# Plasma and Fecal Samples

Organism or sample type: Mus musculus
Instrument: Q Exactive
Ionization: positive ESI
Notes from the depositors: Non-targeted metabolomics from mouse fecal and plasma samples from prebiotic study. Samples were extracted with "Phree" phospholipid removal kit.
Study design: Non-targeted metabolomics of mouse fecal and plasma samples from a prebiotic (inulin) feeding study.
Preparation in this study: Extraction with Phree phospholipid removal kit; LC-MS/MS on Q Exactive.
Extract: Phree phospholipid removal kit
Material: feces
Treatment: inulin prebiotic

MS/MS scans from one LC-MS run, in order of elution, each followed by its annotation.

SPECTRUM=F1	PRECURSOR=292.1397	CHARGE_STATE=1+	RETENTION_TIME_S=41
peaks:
mz 84.0814 | i 0.04 | label C5H10N+;
mz 86.0971 | i 0.18 | label C5H12N+;
mz 98.0971 | i 0.04;
mz 126.0555 | i 0.03;
mz 128.1073 | i 0.07 | label C7H14NO+;
mz 138.0553 | i 0.04;
mz 142.0501 | i 0.09 | label C6H8NO3+;
mz 144.0659 | i 0.04 | label C6H10NO3+;
mz 144.1022 | i 0.05 | label C7H14NO2+;
mz 154.0500 | i 0.06 | label C7H8NO3+;
mz 159.0529 | i 0.06;
mz 184.1335 | i 0.26 | label C10H18NO2+;
mz 186.0762 | i 0.04 | label C8H12NO4+;
mz 186.1490 | i 0.03;
mz 204.1023 | i 0.05;
mz 210.1128 | i 0.42 | label C11H16NO3+;
mz 228.1234 | i 0.50 | label C11H18NO4+;
mz 246.1342 | i 0.25 | label C11H20NO5+;
mz 256.1182 | i 1.00 | label C12H18NO5+;
mz 264.0352 | i 0.04;
mz 274.1286 | i 0.57 | label C12H20NO6+;
mz 274.1640 | i 0.13
Call: Ion C12H22NO7+, likely [M+H]+ of C12H21NO7; structure open.

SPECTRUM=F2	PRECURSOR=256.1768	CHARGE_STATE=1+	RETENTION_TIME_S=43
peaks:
mz 87.0270 | i 0.05;
mz 98.0606 | i 0.06 | label C5H8NO+;
mz 120.0813 | i 0.03;
mz 133.0321 | i 0.25;
mz 169.1339 | i 0.21 | label C9H17N2O+;
mz 192.0653 | i 0.04;
mz 194.0817 | i 0.04;
mz 196.1447 | i 0.03;
mz 197.1288 | i 0.92 | label C10H17N2O2+;
mz 210.1106 | i 0.05;
mz 238.0720 | i 0.05;
mz 238.1095 | i 0.03;
mz 238.1192 | i 0.04;
mz 239.1508 | i 0.14 | label C11H19N4O2+;
mz 256.1772 | i 1.00 | label precursor
Call: Ion C11H22N5O2+, likely [M+H]+ of C11H21N5O2; structure open.
Chance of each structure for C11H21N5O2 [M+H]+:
  CC(C)C1NC(=O)C(CCCNC(=N)N)NC1=O (in silico) (15%)
  CC1CC(C(N)=O)NC(=O)C1CCCN=C(N)N (3%)
  CC1CC(NC(=O)CCCCN=C(N)N)C(=O)N1 (3%)
  not listed (79%)

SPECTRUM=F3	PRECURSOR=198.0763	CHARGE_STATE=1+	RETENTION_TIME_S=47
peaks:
mz 81.0344 | i 0.01 | label C5H5O+;
mz 81.0707 | i 0.01;
mz 84.0815 | i 0.01;
mz 110.0603 | i 0.01;
mz 110.0717 | i 0.01;
mz 112.0398 | i 0.02 | label C5H6NO2+;
mz 114.0554 | i 0.07 | label C5H8NO2+;
mz 116.0711 | i 0.05 | label C5H10NO2+;
mz 124.0761 | i 0.14 | label C7H10NO+;
mz 126.0557 | i 0.01;
mz 138.0550 | i 0.01 | label C7H8NO2+;
mz 152.0709 | i 0.09 | label C8H10NO2+;
mz 152.1067 | i 0.01;
mz 162.0553 | i 0.01;
mz 166.0501 | i 0.03 | label C8H8NO3+;
mz 170.0814 | i 0.16 | label C8H12NO3+;
mz 180.0658 | i 0.04 | label C9H10NO3+;
mz 180.1005 | i 0.01;
mz 198.0765 | i 1.00 | label precursor
Call: Ion formula C9H12NO4+; adduct and structure open.

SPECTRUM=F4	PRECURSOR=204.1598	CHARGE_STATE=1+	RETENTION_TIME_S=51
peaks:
mz 104.0711 | i 0.11 | label C4H10NO2+;
mz 126.0553 | i 0.04;
mz 130.0865 | i 0.03;
mz 140.1072 | i 0.05 | label C8H14NO+;
mz 142.1228 | i 0.09 | label C8H16NO+;
mz 158.1178 | i 0.15 | label C8H16NO2+;
mz 160.1334 | i 1.00 | label C8H18NO2+;
mz 186.1490 | i 0.31 | label C10H20NO2+;
mz 204.1596 | i 0.63 | label precursor
Call: Ion formula C10H22NO3+; adduct and structure open. Class: Carboxylic acids and derivatives.

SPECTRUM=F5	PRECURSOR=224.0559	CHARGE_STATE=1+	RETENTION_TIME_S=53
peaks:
mz 132.0811 | i 0.23;
mz 162.0552 | i 1.00 | label C9H8NO2+;
mz 178.0865 | i 0.41
Call: Ion C10H10NO5+, likely [M+H]+ of C10H9NO5; structure open.
Chance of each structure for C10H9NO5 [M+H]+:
  2,3-dihydro-3,5-dihydroxy-2-oxo-3-indoleacetic acid, O=C(O)CC1(O)C(=O)Nc2ccc(O)cc21 (40%)
  CC1(OC(=O)O)CC2=CC(=O)C(=O)C=C2N1 (5%)
  4,6-dihydroxy-2-oxo-1,3-dihydroquinoline-4-carboxylic acid, O=C1CC(O)(C(=O)O)c2cc(O)ccc2N1 (4%)
  not listed (51%)

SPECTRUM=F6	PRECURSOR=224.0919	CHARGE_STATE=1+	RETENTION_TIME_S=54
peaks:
mz 132.0811 | i 0.44 | label C9H10N+;
mz 162.0552 | i 1.00 | label C9H8NO2+;
mz 178.0528 | i 0.04;
mz 178.0865 | i 0.85 | label C10H12NO2+;
mz 224.0920 | i 0.08 | label precursor
Call: Ion formula C11H14NO4+; adduct and structure open.

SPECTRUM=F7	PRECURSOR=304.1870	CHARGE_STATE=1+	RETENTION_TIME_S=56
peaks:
mz 84.0815 | i 0.08 | label C5H10N+;
mz 86.0971 | i 1.00 | label C5H12N+;
mz 101.0715 | i 0.07 | label C4H9N2O+;
mz 116.0711 | i 0.15 | label C5H10NO2+;
mz 120.0658 | i 0.08 | label C4H10NO3+;
mz 127.0505 | i 0.14 | label C5H7N2O2+;
mz 130.0505 | i 0.05 | label C5H8NO3+;
mz 132.1022 | i 0.14 | label C6H14NO2+;
mz 143.1183 | i 0.12 | label C7H15N2O+;
mz 145.0611 | i 0.06 | label C5H9N2O3+;
mz 146.0816 | i 0.04 | label C6H12NO3+;
mz 157.1339 | i 0.83 | label C8H17N2O+;
mz 173.0564 | i 0.05 | label C6H9N2O4+;
mz 174.1608 | i 0.06 | label C8H20N3O+;
mz 185.1289 | i 0.23 | label C9H17N2O2+;
mz 187.1444 | i 0.33 | label C9H19N2O2+;
mz 188.0691 | i 0.05;
mz 201.1240 | i 0.07 | label C9H17N2O3+;
mz 215.1392 | i 0.13 | label C10H19N2O3+;
mz 258.1336 | i 0.04 | label C12H20NO5+;
mz 276.0758 | i 0.05;
mz 286.1756 | i 0.09 | label C13H24N3O4+
Call: Ion C13H26N3O5+, likely [M+H]+ of C13H25N3O5; structure open.
Chance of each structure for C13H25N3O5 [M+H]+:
  Leu-Ala-Thr, CC(C)CC(N)C(=O)NC(C)C(=O)NC(C(=O)O)C(C)O (11%)
  not listed (89%)

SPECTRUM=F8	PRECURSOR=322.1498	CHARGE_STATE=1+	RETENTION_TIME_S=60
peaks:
mz 81.0342 | i 0.04;
mz 84.0815 | i 0.04 | label C5H10N+;
mz 86.0972 | i 0.30 | label C5H12N+;
mz 98.0971 | i 0.06 | label C6H12N+;
mz 111.0446 | i 0.12;
mz 126.0552 | i 0.04;
mz 128.1074 | i 0.07 | label C7H14NO+;
mz 164.1074 | i 0.10 | label C10H14NO+;
mz 171.0529 | i 0.03;
mz 172.0605 | i 0.05;
mz 210.1127 | i 0.10 | label C11H16NO3+;
mz 240.1234 | i 0.29 | label C12H18NO4+;
mz 258.1341 | i 1.00 | label C12H20NO5+;
mz 276.1447 | i 0.45 | label C12H22NO6+;
mz 286.1289 | i 0.74 | label C13H20NO6+;
mz 304.1397 | i 0.75 | label C13H22NO7+;
mz 322.1468 | i 0.18 | label precursor
Call: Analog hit: a known compound | CC(C)(C)C(N)C(=O)OCC(=O)C(O)C(O)C(O)CO | [M+H]+ | delta +27.9949 | +CO. So [M+H]+ of C13H23NO8. The formula is firmer than the structure.
